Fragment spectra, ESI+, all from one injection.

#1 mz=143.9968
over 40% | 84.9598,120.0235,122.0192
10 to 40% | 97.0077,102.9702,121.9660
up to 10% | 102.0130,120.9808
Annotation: No annotation. Retention time: 2.0 min.

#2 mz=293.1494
over 40% | 144.0808 [C10H10N+]
10 to 40% | 185.1071 [C12H13N2+],275.1387 [C15H19N2O3+ loss of H2O],293.1490 [C15H21N2O4+ precursor]
up to 10% | 74.9164,96.9228,246.1135 [C14H16NO3+ loss of CH5NO],258.1118 [C15H16NO3+ loss of H2O + NH3]
Annotation: C15H21N2O4+; most likely C15H20N2O4 as [M+H]+. No structure assigned. Confidence 0.81. Retention time: 1.7 min.
Possible structures for C15H20N2O4 [M+H]+ (probability): 2-[2-(1H-indol-3-yl)ethylamino]oxane-3,4,5-triol, OC1COC(NCCc2c[nH]c3ccccc23)C(O)C1O 0.08 | OCC(O)C(O)C(O)C1NCCc2c1[nH]c1ccccc21 (in silico) 0.08 | other 0.84

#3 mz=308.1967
over 40% | 84.0809 [C5H10N+],176.0712 [C10H10NO2+]
10 to 40% | 263.1397 [C14H19N2O3+ loss of C2H7N],308.1952 [C16H26N3O3+ precursor]
up to 10% | 132.0805 [C9H10N+],171.1487 [C9H19N2O+],302.3114
Annotation: The ion is C16H26N3O3+. Confidence 0.98. Retention time: 2.1 min.

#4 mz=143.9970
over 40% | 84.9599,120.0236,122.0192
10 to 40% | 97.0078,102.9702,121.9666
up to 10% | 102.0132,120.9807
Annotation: Unassigned. Retention time: 1.8 min.

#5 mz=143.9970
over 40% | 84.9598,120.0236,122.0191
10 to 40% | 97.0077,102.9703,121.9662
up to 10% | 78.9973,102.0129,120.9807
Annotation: Not annotated. Retention time: 2.2 min.

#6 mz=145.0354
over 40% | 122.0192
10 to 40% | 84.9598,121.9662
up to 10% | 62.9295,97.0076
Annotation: Not annotated. Retention time: 2.2 min.

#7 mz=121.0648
over 40% | 93.0699 [C7H9+ loss of CO],121.0647 [C8H9O+ precursor]
10 to 40% | 53.0391 [C4H5+ loss of C4H4O],84.9598,91.0542 [C7H7+ loss of CH2O],97.0076,103.0542 [C8H7+ loss of H2O]
up to 10% | 94.0731,95.0492 [C6H7O+ loss of C2H2],102.9700
Annotation: The ion is C8H9O+. Confidence 0.96. Retention time: 1.6 min.

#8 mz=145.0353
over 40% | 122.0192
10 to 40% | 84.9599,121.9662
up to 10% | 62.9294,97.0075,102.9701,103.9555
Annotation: No confident match or formula. Retention time: 2.0 min.

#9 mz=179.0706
over 40% | 179.0706 [C10H11O3+ precursor]
10 to 40% | 56.9653,123.0441 [C7H7O2+ loss of C3H4O],161.0597 [C10H9O2+ loss of H2O]
up to 10% | 91.0544 [C7H7+ loss of C3H4O3],97.9916,119.0496 [C8H7O+ loss of C2H4O2],137.0603 [C8H9O2+ loss of C2H2O],151.0756 [C9H11O2+ loss of CO],155.9750
Annotation: C10H11O3+; most likely C10H10O3 as [M+H]+. No structure assigned. Confidence 0.91. Retention time: 2.2 min.
Possible structures for C10H10O3 [M+H]+ (probability): 5,6-dihydroxy-2-methyl-2,3-dihydroinden-1-one, CC1Cc2cc(O)c(O)cc2C1=O 0.17 | 3-(3,4-dihydroxyphenyl)-2-methylprop-2-enal, CC(C=O)=Cc1ccc(O)c(O)c1 0.04 | 6,7-dihydroxy-3,4-dihydro-2H-naphthalen-1-one, O=C1CCCc2cc(O)c(O)cc21 0.03 | other 0.76

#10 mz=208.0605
over 40% | 162.0549 [C9H8NO2+ loss of CH2O2]
10 to 40% | 84.9598,208.0607 [C10H10NO4+ precursor]
Annotation: C10H10NO4+; most likely C10H9NO4 as [M+H]+. No structure assigned. Confidence 0.92. Retention time: 1.5 min.

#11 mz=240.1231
over 40% | 140.0705 [C7H10NO2+],240.1232 [C12H18NO4+ precursor]
10 to 40% | 55.0547 [C4H7+],101.0595 [C5H9O2+]
up to 10% | 70.0008,71.8881,83.0494 [C5H7O+],164.0331,202.2373
Annotation: The ion is C12H18NO4+. Confidence 0.99. Retention time: 1.1 min.
Possible structures for C12H17NO4 [M+H]+ (probability): CCc1c(O)c(=O)ccn1CCCCC(=O)O (in silico) 0.17 | other 0.83

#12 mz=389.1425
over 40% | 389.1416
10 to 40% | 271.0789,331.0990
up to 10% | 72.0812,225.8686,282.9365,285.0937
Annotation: No confident match or formula. Retention time: 2.3 min.

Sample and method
Organism or sample type: Rattus norvegicus
Acquired on: Q Exactive
Sample: extract: 50% MeOH; setting: site MI; material: cecum; method: C18 reverse phase, positive mode, Q Exactive
Data set: CMI - SEED - Cecum Metabolomics
Tags: rat, cecum, SEED, CMI
